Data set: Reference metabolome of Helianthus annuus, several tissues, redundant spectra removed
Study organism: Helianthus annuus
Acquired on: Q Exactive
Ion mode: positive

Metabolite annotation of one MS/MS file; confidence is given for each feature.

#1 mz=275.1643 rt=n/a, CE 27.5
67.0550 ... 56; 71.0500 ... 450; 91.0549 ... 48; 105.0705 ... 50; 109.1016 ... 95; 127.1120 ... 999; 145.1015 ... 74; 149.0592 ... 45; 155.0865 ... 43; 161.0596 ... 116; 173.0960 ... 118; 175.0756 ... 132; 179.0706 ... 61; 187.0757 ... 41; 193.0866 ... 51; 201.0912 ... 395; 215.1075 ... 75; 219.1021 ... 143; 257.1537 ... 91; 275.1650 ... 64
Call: Ion formula C17H23O3+; adduct and structure open. Estimated probability 1.00.
Peaks: 67.0550: C5H7+ | 71.0500: C4H7O+ | 91.0549: C7H7+ | 105.0705: C8H9+ | 109.1016: C8H13+ | 127.1120: C8H15O+ | 145.1015: C11H13+ | 149.0592: C9H9O2+ | 155.0865: C12H11+ | 161.0596: C10H9O2+ | 173.0960: C12H13O+ | 175.0756: C11H11O2+ | 179.0706: C10H11O3+ (loss of C7H12) | 187.0757: C12H11O2+ (loss of C5H12O) | 193.0866: C11H13O3+ (loss of C6H10) | 201.0912: C13H13O2+ (loss of C4H10O) | 215.1075: C14H15O2+ (loss of C3H8O) | 219.1021: C13H15O3+ (loss of C4H8) | 257.1537: C17H21O2+ (loss of H2O) | 275.1650: C17H23O3+ precursor

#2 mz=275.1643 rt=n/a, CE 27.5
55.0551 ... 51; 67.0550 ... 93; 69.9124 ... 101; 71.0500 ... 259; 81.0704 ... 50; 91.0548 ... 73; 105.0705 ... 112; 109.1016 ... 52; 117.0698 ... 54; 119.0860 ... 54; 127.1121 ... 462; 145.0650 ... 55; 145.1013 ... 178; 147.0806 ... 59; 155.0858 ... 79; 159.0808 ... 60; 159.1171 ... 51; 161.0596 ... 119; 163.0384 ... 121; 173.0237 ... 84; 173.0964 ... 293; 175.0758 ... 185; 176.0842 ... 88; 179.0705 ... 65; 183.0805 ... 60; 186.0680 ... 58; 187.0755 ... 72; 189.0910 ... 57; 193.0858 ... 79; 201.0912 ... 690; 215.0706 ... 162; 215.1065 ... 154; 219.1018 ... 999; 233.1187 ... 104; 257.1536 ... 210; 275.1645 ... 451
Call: Ion formula C17H23O3+; adduct and structure open. Estimated probability 1.00.
Peaks: 55.0551: C4H7+ | 67.0550: C5H7+ | 71.0500: C4H7O+ | 81.0704: C6H9+ | 91.0548: C7H7+ | 105.0705: C8H9+ | 109.1016: C8H13+ | 117.0698: C9H9+ | 119.0860: C9H11+ | 127.1121: C8H15O+ | 145.0650: C10H9O+ | 145.1013: C11H13+ | 147.0806: C10H11O+ | 155.0858: C12H11+ | 159.0808: C11H11O+ | 159.1171: C12H15+ | 161.0596: C10H9O2+ | 173.0964: C12H13O+ | 175.0758: C11H11O2+ | 179.0705: C10H11O3+ (loss of C7H12) | 187.0755: C12H11O2+ (loss of C5H12O) | 189.0910: C12H13O2+ (loss of C5H10O) | 193.0858: C11H13O3+ (loss of C6H10) | 201.0912: C13H13O2+ (loss of C4H10O) | 215.1065: C14H15O2+ (loss of C3H8O) | 219.1018: C13H15O3+ (loss of C4H8) | 233.1187: C14H17O3+ (loss of C3H6) | 257.1536: C17H21O2+ (loss of H2O) | 275.1645: C17H23O3+ precursor

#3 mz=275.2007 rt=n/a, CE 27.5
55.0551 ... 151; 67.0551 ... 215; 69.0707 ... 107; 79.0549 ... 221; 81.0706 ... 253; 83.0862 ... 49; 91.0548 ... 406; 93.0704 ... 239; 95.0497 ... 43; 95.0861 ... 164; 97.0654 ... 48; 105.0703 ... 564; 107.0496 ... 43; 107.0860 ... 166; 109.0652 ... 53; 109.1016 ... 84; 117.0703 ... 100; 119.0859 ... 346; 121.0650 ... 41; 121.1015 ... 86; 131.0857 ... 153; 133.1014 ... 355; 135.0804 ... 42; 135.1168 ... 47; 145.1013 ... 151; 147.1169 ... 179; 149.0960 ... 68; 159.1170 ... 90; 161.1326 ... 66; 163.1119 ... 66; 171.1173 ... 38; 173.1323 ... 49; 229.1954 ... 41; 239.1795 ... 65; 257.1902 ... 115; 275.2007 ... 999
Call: Ion formula C18H27O2+; adduct and structure open. Likely class: Fatty Acyls. Estimated probability 1.00.
Peaks: 55.0551: C4H7+ | 67.0551: C5H7+ | 69.0707: C5H9+ | 79.0549: C6H7+ | 81.0706: C6H9+ | 83.0862: C6H11+ | 91.0548: C7H7+ | 93.0704: C7H9+ | 95.0497: C6H7O+ | 95.0861: C7H11+ | 97.0654: C6H9O+ | 105.0703: C8H9+ | 107.0496: C7H7O+ | 107.0860: C8H11+ | 109.0652: C7H9O+ | 109.1016: C8H13+ | 117.0703: C9H9+ | 119.0859: C9H11+ | 121.0650: C8H9O+ | 121.1015: C9H13+ | 131.0857: C10H11+ | 133.1014: C10H13+ | 135.0804: C9H11O+ | 135.1168: C10H15+ | 145.1013: C11H13+ | 147.1169: C11H15+ | 149.0960: C10H13O+ | 159.1170: C12H15+ | 161.1326: C12H17+ | 163.1119: C11H15O+ | 171.1173: C13H15+ | 173.1323: C13H17+ | 229.1954: C17H25+ (loss of CH2O2) | 239.1795: C18H23+ (loss of 2 H2O) | 257.1902: C18H25O+ (loss of H2O) | 275.2007: C18H27O2+ precursor

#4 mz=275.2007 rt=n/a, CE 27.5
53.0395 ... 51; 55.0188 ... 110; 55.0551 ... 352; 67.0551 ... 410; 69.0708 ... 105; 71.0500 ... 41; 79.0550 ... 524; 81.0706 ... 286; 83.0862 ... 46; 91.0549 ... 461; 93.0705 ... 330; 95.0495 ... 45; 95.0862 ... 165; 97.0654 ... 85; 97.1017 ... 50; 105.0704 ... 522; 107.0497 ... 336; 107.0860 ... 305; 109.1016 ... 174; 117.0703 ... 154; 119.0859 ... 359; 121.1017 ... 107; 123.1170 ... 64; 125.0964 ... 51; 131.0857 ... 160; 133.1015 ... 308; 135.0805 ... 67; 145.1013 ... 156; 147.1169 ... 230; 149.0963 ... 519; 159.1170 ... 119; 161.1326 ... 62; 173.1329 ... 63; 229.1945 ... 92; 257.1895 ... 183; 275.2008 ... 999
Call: Ion formula C18H27O2+; adduct and structure open. Likely class: Fatty Acyls. Estimated probability 1.00.
Peaks: 53.0395: C4H5+ | 55.0188: C3H3O+ | 55.0551: C4H7+ | 67.0551: C5H7+ | 69.0708: C5H9+ | 71.0500: C4H7O+ | 79.0550: C6H7+ | 81.0706: C6H9+ | 83.0862: C6H11+ | 91.0549: C7H7+ | 93.0705: C7H9+ | 95.0495: C6H7O+ | 95.0862: C7H11+ | 97.0654: C6H9O+ | 97.1017: C7H13+ | 105.0704: C8H9+ | 107.0497: C7H7O+ | 107.0860: C8H11+ | 109.1016: C8H13+ | 117.0703: C9H9+ | 119.0859: C9H11+ | 121.1017: C9H13+ | 123.1170: C9H15+ | 125.0964: C8H13O+ | 131.0857: C10H11+ | 133.1015: C10H13+ | 135.0805: C9H11O+ | 145.1013: C11H13+ | 147.1169: C11H15+ | 149.0963: C10H13O+ | 159.1170: C12H15+ | 161.1326: C12H17+ | 173.1329: C13H17+ | 275.2008: C18H27O2+ precursor

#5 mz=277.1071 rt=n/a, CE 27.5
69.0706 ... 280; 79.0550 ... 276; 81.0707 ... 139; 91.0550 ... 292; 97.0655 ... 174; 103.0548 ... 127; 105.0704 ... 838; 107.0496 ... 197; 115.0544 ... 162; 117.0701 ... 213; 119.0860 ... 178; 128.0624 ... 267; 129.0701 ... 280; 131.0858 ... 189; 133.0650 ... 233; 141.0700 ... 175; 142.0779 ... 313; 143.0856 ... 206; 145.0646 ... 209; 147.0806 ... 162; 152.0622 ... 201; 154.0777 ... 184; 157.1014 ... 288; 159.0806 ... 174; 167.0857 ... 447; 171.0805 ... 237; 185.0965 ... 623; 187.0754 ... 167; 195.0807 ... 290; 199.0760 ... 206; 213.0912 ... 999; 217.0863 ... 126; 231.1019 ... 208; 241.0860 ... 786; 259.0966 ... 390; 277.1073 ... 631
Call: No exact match. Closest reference: Artemisitene, C=C1C(=O)OC2OC3(C)CCC4C(C)CCC1C24OO3 ([M+H]+ 281.1384), shifted by -4.0313 (-H4). So [M+H]+ of C15H16O5. The link is tentative.
Peaks: 79.0550: C6H7+ | 91.0550: C7H7+ | 103.0548: C8H7+ | 105.0704: C8H9+ | 115.0544: C9H7+ | 117.0701: C9H9+ | 119.0860: C9H11+ | 128.0624: C10H8+• | 129.0701: C10H9+ | 131.0858: C10H11+ | 141.0700: C11H9+ | 142.0779: C11H10+• | 143.0856: C11H11+ | 145.0646: C10H9O+ | 147.0806: C10H11O+ | 157.1014: C12H13+ | 159.0806: C11H11O+ | 167.0857: C13H11+ | 171.0805: C12H11O+ | 185.0965: C13H13O+ (loss of C2H4O4) | 187.0754: C12H11O2+ (loss of C3H6O3) | 195.0807: C14H11O+ (loss of CH6O4) | 199.0760: C13H11O2+ (loss of C2H6O3) | 213.0912: C14H13O2+ (loss of CH2O2 + H2O) | 231.1019: C14H15O3+ (loss of CH2O2) | 241.0860: C15H13O3+ (loss of 2 H2O) | 259.0966: C15H15O4+ (loss of H2O) | 277.1073: C15H17O5+ precursor

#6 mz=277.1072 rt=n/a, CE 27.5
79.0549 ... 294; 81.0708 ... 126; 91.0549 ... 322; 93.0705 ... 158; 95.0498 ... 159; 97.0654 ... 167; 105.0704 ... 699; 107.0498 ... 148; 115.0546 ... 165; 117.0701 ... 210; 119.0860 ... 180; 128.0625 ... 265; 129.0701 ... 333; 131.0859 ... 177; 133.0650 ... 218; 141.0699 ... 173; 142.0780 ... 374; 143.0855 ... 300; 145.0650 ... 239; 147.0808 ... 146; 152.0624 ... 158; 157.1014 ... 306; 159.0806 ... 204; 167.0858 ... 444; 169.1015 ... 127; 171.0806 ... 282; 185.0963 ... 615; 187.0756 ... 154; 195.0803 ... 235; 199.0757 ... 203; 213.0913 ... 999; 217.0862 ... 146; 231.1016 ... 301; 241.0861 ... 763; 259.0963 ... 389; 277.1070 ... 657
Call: Level 3: related to the [M+H]+ ion of Artemisitene, C=C1C(=O)OC2OC3(C)CCC4C(C)CCC1C24OO3, with -H4 (-4.0313 Da). So [M+H]+ of C15H16O5. The scaffold is a hypothesis.
Peaks: 79.0549: C6H7+ | 91.0549: C7H7+ | 93.0705: C7H9+ | 95.0498: C6H7O+ | 105.0704: C8H9+ | 115.0546: C9H7+ | 117.0701: C9H9+ | 119.0860: C9H11+ | 128.0625: C10H8+• | 129.0701: C10H9+ | 131.0859: C10H11+ | 141.0699: C11H9+ | 142.0780: C11H10+• | 143.0855: C11H11+ | 145.0650: C10H9O+ | 147.0808: C10H11O+ | 157.1014: C12H13+ | 159.0806: C11H11O+ | 167.0858: C13H11+ | 171.0806: C12H11O+ | 185.0963: C13H13O+ (loss of C2H4O4) | 187.0756: C12H11O2+ (loss of C3H6O3) | 195.0803: C14H11O+ (loss of CH6O4) | 199.0757: C13H11O2+ (loss of C2H6O3) | 213.0913: C14H13O2+ (loss of CH2O2 + H2O) | 231.1016: C14H15O3+ (loss of CH2O2) | 241.0861: C15H13O3+ (loss of 2 H2O) | 259.0963: C15H15O4+ (loss of H2O) | 277.1070: C15H17O5+ precursor

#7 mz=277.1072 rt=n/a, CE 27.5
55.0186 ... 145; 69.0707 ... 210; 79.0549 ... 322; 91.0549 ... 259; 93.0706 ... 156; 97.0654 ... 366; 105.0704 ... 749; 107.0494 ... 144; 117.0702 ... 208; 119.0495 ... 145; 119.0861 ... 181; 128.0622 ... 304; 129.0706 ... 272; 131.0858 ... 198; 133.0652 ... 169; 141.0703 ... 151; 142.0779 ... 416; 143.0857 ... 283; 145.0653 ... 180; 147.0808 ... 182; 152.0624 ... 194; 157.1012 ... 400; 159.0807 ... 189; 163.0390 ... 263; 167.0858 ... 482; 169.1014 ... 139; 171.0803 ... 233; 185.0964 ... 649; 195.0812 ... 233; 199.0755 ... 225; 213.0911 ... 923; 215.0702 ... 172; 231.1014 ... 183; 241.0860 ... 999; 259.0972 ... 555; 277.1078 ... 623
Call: Ion formula C15H17O5+; adduct and structure open. Likely class: Prenol lipids. Estimated probability 1.00.
Peaks: 55.0186: C3H3O+ | 69.0707: C5H9+ | 79.0549: C6H7+ | 91.0549: C7H7+ | 93.0706: C7H9+ | 97.0654: C6H9O+ | 105.0704: C8H9+ | 107.0494: C7H7O+ | 117.0702: C9H9+ | 119.0495: C8H7O+ | 119.0861: C9H11+ | 128.0622: C10H8+• | 129.0706: C10H9+ | 131.0858: C10H11+ | 133.0652: C9H9O+ | 141.0703: C11H9+ | 142.0779: C11H10+• | 143.0857: C11H11+ | 145.0653: C10H9O+ | 147.0808: C10H11O+ | 152.0624: C12H8+• | 157.1012: C12H13+ | 159.0807: C11H11O+ | 163.0390: C9H7O3+ | 167.0858: C13H11+ | 169.1014: C13H13+ | 171.0803: C12H11O+ | 185.0964: C13H13O+ (loss of C2H4O4) | 195.0812: C14H11O+ (loss of CH6O4) | 199.0755: C13H11O2+ (loss of C2H6O3) | 213.0911: C14H13O2+ (loss of CH2O2 + H2O) | 215.0702: C13H11O3+ (loss of C2H6O2) | 231.1014: C14H15O3+ (loss of CH2O2) | 241.0860: C15H13O3+ (loss of 2 H2O) | 259.0972: C15H15O4+ (loss of H2O) | 277.1078: C15H17O5+ precursor

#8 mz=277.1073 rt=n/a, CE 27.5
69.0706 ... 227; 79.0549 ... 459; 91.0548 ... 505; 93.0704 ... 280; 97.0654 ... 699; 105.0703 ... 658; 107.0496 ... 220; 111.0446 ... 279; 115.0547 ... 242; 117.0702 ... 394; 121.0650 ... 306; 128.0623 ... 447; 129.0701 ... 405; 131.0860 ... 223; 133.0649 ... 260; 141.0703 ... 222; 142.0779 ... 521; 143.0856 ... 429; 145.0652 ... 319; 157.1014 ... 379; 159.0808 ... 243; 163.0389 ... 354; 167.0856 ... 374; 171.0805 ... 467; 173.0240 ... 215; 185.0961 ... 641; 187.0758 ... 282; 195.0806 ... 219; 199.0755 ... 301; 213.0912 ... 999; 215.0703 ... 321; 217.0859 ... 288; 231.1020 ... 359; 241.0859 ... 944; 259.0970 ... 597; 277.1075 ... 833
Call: Ion formula C15H17O5+; adduct and structure open. Likely class: Prenol lipids. Estimated probability 1.00.
Peaks: 69.0706: C5H9+ | 79.0549: C6H7+ | 91.0548: C7H7+ | 93.0704: C7H9+ | 97.0654: C6H9O+ | 105.0703: C8H9+ | 107.0496: C7H7O+ | 111.0446: C6H7O2+ | 115.0547: C9H7+ | 117.0702: C9H9+ | 121.0650: C8H9O+ | 128.0623: C10H8+• | 129.0701: C10H9+ | 131.0860: C10H11+ | 133.0649: C9H9O+ | 141.0703: C11H9+ | 142.0779: C11H10+• | 143.0856: C11H11+ | 145.0652: C10H9O+ | 157.1014: C12H13+ | 159.0808: C11H11O+ | 163.0389: C9H7O3+ | 167.0856: C13H11+ | 171.0805: C12H11O+ | 185.0961: C13H13O+ (loss of C2H4O4) | 187.0758: C12H11O2+ (loss of C3H6O3) | 195.0806: C14H11O+ (loss of CH6O4) | 199.0755: C13H11O2+ (loss of C2H6O3) | 213.0912: C14H13O2+ (loss of CH2O2 + H2O) | 215.0703: C13H11O3+ (loss of C2H6O2) | 217.0859: C13H13O3+ (loss of C2H4O2) | 231.1020: C14H15O3+ (loss of CH2O2) | 241.0859: C15H13O3+ (loss of 2 H2O) | 259.0970: C15H15O4+ (loss of H2O) | 277.1075: C15H17O5+ precursor

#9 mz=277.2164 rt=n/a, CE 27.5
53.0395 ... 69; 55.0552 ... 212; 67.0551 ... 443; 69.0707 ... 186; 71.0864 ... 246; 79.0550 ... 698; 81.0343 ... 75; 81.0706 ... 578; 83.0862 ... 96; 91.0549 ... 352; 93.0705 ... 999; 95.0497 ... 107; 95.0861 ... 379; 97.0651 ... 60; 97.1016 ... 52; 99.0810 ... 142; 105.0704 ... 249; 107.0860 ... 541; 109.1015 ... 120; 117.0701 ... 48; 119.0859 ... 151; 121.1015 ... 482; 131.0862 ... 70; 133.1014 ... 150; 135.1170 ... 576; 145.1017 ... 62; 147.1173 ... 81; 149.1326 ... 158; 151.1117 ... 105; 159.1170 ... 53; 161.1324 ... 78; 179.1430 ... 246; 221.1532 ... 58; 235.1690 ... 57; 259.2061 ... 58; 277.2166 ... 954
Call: Ion formula C18H29O2+; adduct and structure open. Estimated probability 1.00.
Peaks: 53.0395: C4H5+ | 55.0552: C4H7+ | 67.0551: C5H7+ | 69.0707: C5H9+ | 71.0864: C5H11+ | 79.0550: C6H7+ | 81.0343: C5H5O+ | 81.0706: C6H9+ | 83.0862: C6H11+ | 91.0549: C7H7+ | 93.0705: C7H9+ | 95.0497: C6H7O+ | 95.0861: C7H11+ | 97.0651: C6H9O+ | 97.1016: C7H13+ | 99.0810: C6H11O+ | 105.0704: C8H9+ | 107.0860: C8H11+ | 109.1015: C8H13+ | 117.0701: C9H9+ | 119.0859: C9H11+ | 121.1015: C9H13+ | 131.0862: C10H11+ | 133.1014: C10H13+ | 135.1170: C10H15+ | 145.1017: C11H13+ | 147.1173: C11H15+ | 149.1326: C11H17+ | 151.1117: C10H15O+ | 159.1170: C12H15+ | 161.1324: C12H17+ | 179.1430: C12H19O+ (loss of C6H10O) | 235.1690: C15H23O2+ (loss of C3H6) | 259.2061: C18H27O+ (loss of H2O) | 277.2166: C18H29O2+ precursor

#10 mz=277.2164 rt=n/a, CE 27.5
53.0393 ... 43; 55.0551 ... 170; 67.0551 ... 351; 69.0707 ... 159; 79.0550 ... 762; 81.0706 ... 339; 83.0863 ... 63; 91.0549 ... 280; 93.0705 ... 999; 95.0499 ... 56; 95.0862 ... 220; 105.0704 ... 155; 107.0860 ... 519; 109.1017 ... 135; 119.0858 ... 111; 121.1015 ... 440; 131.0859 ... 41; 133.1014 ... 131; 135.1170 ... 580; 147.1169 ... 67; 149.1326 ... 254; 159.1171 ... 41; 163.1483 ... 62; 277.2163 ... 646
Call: [M+H-H2O]+ of FA 18:3;O, C18H30O3; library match, given at the level the spectrum supports.
Peaks: 55.0551: C4H7+ | 67.0551: C5H7+ | 69.0707: C5H9+ | 79.0550: C6H7+ | 81.0706: C6H9+ | 83.0863: C6H11+ | 91.0549: C7H7+ | 93.0705: C7H9+ | 95.0499: C6H7O+ | 95.0862: C7H11+ | 105.0704: C8H9+ | 107.0860: C8H11+ | 109.1017: C8H13+ | 119.0858: C9H11+ | 121.1015: C9H13+ | 131.0859: C10H11+ | 133.1014: C10H13+ | 135.1170: C10H15+ | 147.1169: C11H15+ | 149.1326: C11H17+ | 159.1171: C12H15+ | 163.1483: C12H19+ | 277.2163: C18H29O2+ precursor

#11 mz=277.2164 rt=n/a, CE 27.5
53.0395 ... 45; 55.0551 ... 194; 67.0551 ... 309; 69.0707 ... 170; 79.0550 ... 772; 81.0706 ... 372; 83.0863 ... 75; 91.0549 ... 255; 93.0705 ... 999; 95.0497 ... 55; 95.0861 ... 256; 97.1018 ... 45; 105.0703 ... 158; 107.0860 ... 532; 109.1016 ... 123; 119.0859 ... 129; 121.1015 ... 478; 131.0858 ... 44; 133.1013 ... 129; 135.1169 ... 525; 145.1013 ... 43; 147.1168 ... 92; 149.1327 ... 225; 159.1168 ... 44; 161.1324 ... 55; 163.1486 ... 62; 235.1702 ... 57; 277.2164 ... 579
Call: Lipid FA 18:3;O (C18H30O3, [M+H-H2O]+), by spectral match. Class: fatty acid.
Peaks: 55.0551: C4H7+ | 67.0551: C5H7+ | 69.0707: C5H9+ | 79.0550: C6H7+ | 81.0706: C6H9+ | 83.0863: C6H11+ | 91.0549: C7H7+ | 93.0705: C7H9+ | 95.0497: C6H7O+ | 95.0861: C7H11+ | 97.1018: C7H13+ | 105.0703: C8H9+ | 107.0860: C8H11+ | 109.1016: C8H13+ | 119.0859: C9H11+ | 121.1015: C9H13+ | 131.0858: C10H11+ | 133.1013: C10H13+ | 135.1169: C10H15+ | 145.1013: C11H13+ | 147.1168: C11H15+ | 149.1327: C11H17+ | 159.1168: C12H15+ | 161.1324: C12H17+ | 163.1486: C12H19+ | 235.1702: C15H23O2+ (loss of C3H6) | 277.2164: C18H29O2+ precursor

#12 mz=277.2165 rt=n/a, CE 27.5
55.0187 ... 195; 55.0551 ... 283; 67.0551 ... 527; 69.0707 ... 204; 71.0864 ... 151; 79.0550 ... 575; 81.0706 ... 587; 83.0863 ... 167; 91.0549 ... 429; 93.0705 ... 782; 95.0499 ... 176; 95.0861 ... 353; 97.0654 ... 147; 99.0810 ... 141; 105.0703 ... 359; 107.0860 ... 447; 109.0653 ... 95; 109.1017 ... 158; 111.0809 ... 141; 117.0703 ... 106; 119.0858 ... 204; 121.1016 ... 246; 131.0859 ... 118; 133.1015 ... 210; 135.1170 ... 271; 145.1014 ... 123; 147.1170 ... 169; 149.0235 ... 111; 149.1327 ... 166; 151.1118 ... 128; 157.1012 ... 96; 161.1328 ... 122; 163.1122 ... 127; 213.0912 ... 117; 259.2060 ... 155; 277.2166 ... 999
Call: Ion formula C18H29O2+; adduct and structure open. Estimated probability 1.00.
Peaks: 55.0187: C3H3O+ | 55.0551: C4H7+ | 67.0551: C5H7+ | 69.0707: C5H9+ | 71.0864: C5H11+ | 79.0550: C6H7+ | 81.0706: C6H9+ | 83.0863: C6H11+ | 91.0549: C7H7+ | 93.0705: C7H9+ | 95.0499: C6H7O+ | 95.0861: C7H11+ | 97.0654: C6H9O+ | 99.0810: C6H11O+ | 105.0703: C8H9+ | 107.0860: C8H11+ | 109.0653: C7H9O+ | 109.1017: C8H13+ | 111.0809: C7H11O+ | 117.0703: C9H9+ | 119.0858: C9H11+ | 121.1016: C9H13+ | 131.0859: C10H11+ | 133.1015: C10H13+ | 135.1170: C10H15+ | 145.1014: C11H13+ | 147.1170: C11H15+ | 149.1327: C11H17+ | 151.1118: C10H15O+ | 161.1328: C12H17+ | 163.1122: C11H15O+ | 259.2060: C18H27O+ (loss of H2O) | 277.2166: C18H29O2+ precursor

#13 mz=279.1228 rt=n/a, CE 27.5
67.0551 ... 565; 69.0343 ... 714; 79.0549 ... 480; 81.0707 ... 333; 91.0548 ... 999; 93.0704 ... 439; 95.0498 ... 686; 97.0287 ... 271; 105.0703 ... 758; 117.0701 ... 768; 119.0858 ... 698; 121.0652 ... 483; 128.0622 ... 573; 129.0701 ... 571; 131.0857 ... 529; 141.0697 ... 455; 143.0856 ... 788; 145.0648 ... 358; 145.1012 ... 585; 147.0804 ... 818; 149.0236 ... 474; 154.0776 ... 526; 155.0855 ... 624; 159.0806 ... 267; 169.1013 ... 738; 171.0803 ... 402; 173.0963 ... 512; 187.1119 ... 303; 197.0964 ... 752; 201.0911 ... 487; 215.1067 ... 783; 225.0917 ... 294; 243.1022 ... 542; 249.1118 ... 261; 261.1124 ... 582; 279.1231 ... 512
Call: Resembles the [M+H-H2O]+ spectrum of a known compound (C=C1C(=O)OC2C1CCC(C)C(CCC(=O)O)C2(C)O, m/z 265.1434); the precursor differs by +O -H2. That gives C15H19O5+. The link is tentative.
Peaks: 79.0549: C6H7+ | 81.0707: C6H9+ | 91.0548: C7H7+ | 93.0704: C7H9+ | 95.0498: C6H7O+ | 105.0703: C8H9+ | 117.0701: C9H9+ | 119.0858: C9H11+ | 121.0652: C8H9O+ | 128.0622: C10H8+• | 129.0701: C10H9+ | 131.0857: C10H11+ | 141.0697: C11H9+ | 143.0856: C11H11+ | 145.0648: C10H9O+ | 145.1012: C11H13+ | 147.0804: C10H11O+ | 155.0855: C12H11+ | 159.0806: C11H11O+ | 169.1013: C13H13+ | 171.0803: C12H11O+ | 173.0963: C12H13O+ | 187.1119: C13H15O+ (loss of C2H4O4) | 197.0964: C14H13O+ (loss of CH6O4) | 201.0911: C13H13O2+ (loss of C2H6O3) | 215.1067: C14H15O2+ (loss of CH2O2 + H2O) | 225.0917: C15H13O2+ (loss of 3 H2O) | 243.1022: C15H15O3+ (loss of 2 H2O) | 261.1124: C15H17O4+ (loss of H2O) | 279.1231: C15H19O5+ precursor

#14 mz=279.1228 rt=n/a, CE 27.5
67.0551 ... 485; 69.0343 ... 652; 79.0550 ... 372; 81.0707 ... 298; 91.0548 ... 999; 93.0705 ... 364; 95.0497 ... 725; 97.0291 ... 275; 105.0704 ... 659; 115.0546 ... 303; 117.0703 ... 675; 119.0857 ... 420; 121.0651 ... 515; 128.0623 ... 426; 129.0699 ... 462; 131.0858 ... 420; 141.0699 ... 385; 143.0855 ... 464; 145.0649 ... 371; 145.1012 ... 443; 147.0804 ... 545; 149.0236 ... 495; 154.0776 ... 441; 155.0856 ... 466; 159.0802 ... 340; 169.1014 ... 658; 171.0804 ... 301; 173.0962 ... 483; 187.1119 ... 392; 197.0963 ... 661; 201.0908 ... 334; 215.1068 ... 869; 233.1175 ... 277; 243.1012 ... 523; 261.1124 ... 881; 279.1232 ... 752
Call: Ion C15H19O5+, likely [M+H]+ of C15H18O5; structure open. Estimated probability 0.95.
Peaks: 67.0551: C5H7+ | 69.0343: C4H5O+ | 79.0550: C6H7+ | 81.0707: C6H9+ | 91.0548: C7H7+ | 93.0705: C7H9+ | 95.0497: C6H7O+ | 97.0291: C5H5O2+ | 105.0704: C8H9+ | 115.0546: C9H7+ | 117.0703: C9H9+ | 119.0857: C9H11+ | 121.0651: C8H9O+ | 128.0623: C10H8+• | 129.0699: C10H9+ | 131.0858: C10H11+ | 141.0699: C11H9+ | 143.0855: C11H11+ | 145.0649: C10H9O+ | 145.1012: C11H13+ | 147.0804: C10H11O+ | 149.0236: C8H5O3+ | 154.0776: C12H10+• | 155.0856: C12H11+ | 159.0802: C11H11O+ | 169.1014: C13H13+ | 171.0804: C12H11O+ | 173.0962: C12H13O+ | 187.1119: C13H15O+ (loss of C2H4O4) | 197.0963: C14H13O+ (loss of CH6O4) | 201.0908: C13H13O2+ (loss of C2H6O3) | 215.1068: C14H15O2+ (loss of CH2O2 + H2O) | 233.1175: C14H17O3+ (loss of CH2O2) | 261.1124: C15H17O4+ (loss of H2O) | 279.1232: C15H19O5+ precursor

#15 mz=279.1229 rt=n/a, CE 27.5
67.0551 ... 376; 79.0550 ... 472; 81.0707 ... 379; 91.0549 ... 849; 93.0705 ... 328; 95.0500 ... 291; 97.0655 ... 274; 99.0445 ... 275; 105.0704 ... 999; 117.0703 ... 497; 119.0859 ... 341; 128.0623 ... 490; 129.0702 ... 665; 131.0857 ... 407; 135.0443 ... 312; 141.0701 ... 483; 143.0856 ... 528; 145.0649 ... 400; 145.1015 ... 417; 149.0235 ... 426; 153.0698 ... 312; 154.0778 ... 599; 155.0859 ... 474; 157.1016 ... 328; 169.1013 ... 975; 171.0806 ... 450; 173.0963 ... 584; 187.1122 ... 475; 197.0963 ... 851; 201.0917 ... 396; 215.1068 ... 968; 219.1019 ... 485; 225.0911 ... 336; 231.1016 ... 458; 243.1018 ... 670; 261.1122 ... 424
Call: Level 3: related to the [M+H-H2O]+ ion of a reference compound, C=C1C(=O)OC2C1CCC(C)C(CCC(=O)O)C2(C)O, with +O -H2 (+13.9793 Da). That gives C15H19O5+. The scaffold is a hypothesis.
Peaks: 79.0550: C6H7+ | 81.0707: C6H9+ | 91.0549: C7H7+ | 93.0705: C7H9+ | 95.0500: C6H7O+ | 105.0704: C8H9+ | 117.0703: C9H9+ | 119.0859: C9H11+ | 128.0623: C10H8+• | 129.0702: C10H9+ | 131.0857: C10H11+ | 135.0443: C8H7O2+ | 141.0701: C11H9+ | 143.0856: C11H11+ | 145.0649: C10H9O+ | 145.1015: C11H13+ | 153.0698: C12H9+ | 155.0859: C12H11+ | 157.1016: C12H13+ | 169.1013: C13H13+ | 171.0806: C12H11O+ | 173.0963: C12H13O+ | 187.1122: C13H15O+ (loss of C2H4O4) | 197.0963: C14H13O+ (loss of CH6O4) | 201.0917: C13H13O2+ (loss of C2H6O3) | 215.1068: C14H15O2+ (loss of CH2O2 + H2O) | 225.0911: C15H13O2+ (loss of 3 H2O) | 243.1018: C15H15O3+ (loss of 2 H2O) | 261.1122: C15H17O4+ (loss of H2O)

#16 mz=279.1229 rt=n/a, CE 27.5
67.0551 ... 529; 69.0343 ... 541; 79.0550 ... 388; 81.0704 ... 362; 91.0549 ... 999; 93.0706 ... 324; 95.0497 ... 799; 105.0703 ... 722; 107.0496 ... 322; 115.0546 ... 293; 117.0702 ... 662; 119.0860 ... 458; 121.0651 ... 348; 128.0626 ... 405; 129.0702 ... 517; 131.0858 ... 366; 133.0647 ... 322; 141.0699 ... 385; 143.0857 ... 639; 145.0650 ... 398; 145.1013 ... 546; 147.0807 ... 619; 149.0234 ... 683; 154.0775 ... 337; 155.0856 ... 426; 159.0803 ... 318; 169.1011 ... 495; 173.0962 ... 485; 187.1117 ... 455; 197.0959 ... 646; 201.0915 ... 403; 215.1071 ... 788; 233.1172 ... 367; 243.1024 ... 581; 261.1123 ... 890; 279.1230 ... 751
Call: Ion formula C15H19O5+; adduct and structure open. Estimated probability 1.00.
Peaks: 67.0551: C5H7+ | 69.0343: C4H5O+ | 79.0550: C6H7+ | 81.0704: C6H9+ | 91.0549: C7H7+ | 93.0706: C7H9+ | 95.0497: C6H7O+ | 105.0703: C8H9+ | 107.0496: C7H7O+ | 115.0546: C9H7+ | 117.0702: C9H9+ | 119.0860: C9H11+ | 121.0651: C8H9O+ | 128.0626: C10H8+• | 129.0702: C10H9+ | 131.0858: C10H11+ | 133.0647: C9H9O+ | 141.0699: C11H9+ | 143.0857: C11H11+ | 145.0650: C10H9O+ | 145.1013: C11H13+ | 147.0807: C10H11O+ | 149.0234: C8H5O3+ | 154.0775: C12H10+• | 155.0856: C12H11+ | 159.0803: C11H11O+ | 169.1011: C13H13+ | 173.0962: C12H13O+ | 187.1117: C13H15O+ (loss of C2H4O4) | 197.0959: C14H13O+ (loss of CH6O4) | 201.0915: C13H13O2+ (loss of C2H6O3) | 215.1071: C14H15O2+ (loss of CH2O2 + H2O) | 233.1172: C14H17O3+ (loss of CH2O2) | 243.1024: C15H15O3+ (loss of 2 H2O) | 261.1123: C15H17O4+ (loss of H2O) | 279.1230: C15H19O5+ precursor

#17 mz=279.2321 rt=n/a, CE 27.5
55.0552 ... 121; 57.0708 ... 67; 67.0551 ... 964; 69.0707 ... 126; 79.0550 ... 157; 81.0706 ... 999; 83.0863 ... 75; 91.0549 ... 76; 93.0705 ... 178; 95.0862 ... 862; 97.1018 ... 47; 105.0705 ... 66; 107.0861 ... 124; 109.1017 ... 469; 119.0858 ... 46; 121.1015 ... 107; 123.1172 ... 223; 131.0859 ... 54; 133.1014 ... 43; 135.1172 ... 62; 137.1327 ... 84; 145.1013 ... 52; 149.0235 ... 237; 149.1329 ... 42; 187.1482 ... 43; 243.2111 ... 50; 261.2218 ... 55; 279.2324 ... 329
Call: Ion formula C18H31O2+; adduct and structure open. Likely class: Fatty Acyls. Estimated probability 1.00.
Peaks: 55.0552: C4H7+ | 57.0708: C4H9+ | 67.0551: C5H7+ | 69.0707: C5H9+ | 79.0550: C6H7+ | 81.0706: C6H9+ | 83.0863: C6H11+ | 91.0549: C7H7+ | 93.0705: C7H9+ | 95.0862: C7H11+ | 97.1018: C7H13+ | 105.0705: C8H9+ | 107.0861: C8H11+ | 109.1017: C8H13+ | 119.0858: C9H11+ | 121.1015: C9H13+ | 123.1172: C9H15+ | 131.0859: C10H11+ | 133.1014: C10H13+ | 135.1172: C10H15+ | 137.1327: C10H17+ | 145.1013: C11H13+ | 149.1329: C11H17+ | 243.2111: C18H27+ (loss of 2 H2O) | 261.2218: C18H29O+ (loss of H2O) | 279.2324: C18H31O2+ precursor

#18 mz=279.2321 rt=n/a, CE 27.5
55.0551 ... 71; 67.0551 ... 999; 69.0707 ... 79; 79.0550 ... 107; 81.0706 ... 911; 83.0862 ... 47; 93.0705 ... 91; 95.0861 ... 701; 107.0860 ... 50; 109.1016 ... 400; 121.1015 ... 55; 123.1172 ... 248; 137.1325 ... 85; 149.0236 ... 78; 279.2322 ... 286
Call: Ion formula C18H31O2+; adduct and structure open. Likely class: Fatty Acyls. Estimated probability 1.00.
Peaks: 55.0551: C4H7+ | 67.0551: C5H7+ | 69.0707: C5H9+ | 79.0550: C6H7+ | 81.0706: C6H9+ | 83.0862: C6H11+ | 93.0705: C7H9+ | 95.0861: C7H11+ | 107.0860: C8H11+ | 109.1016: C8H13+ | 121.1015: C9H13+ | 123.1172: C9H15+ | 137.1325: C10H17+ | 279.2322: C18H31O2+ precursor
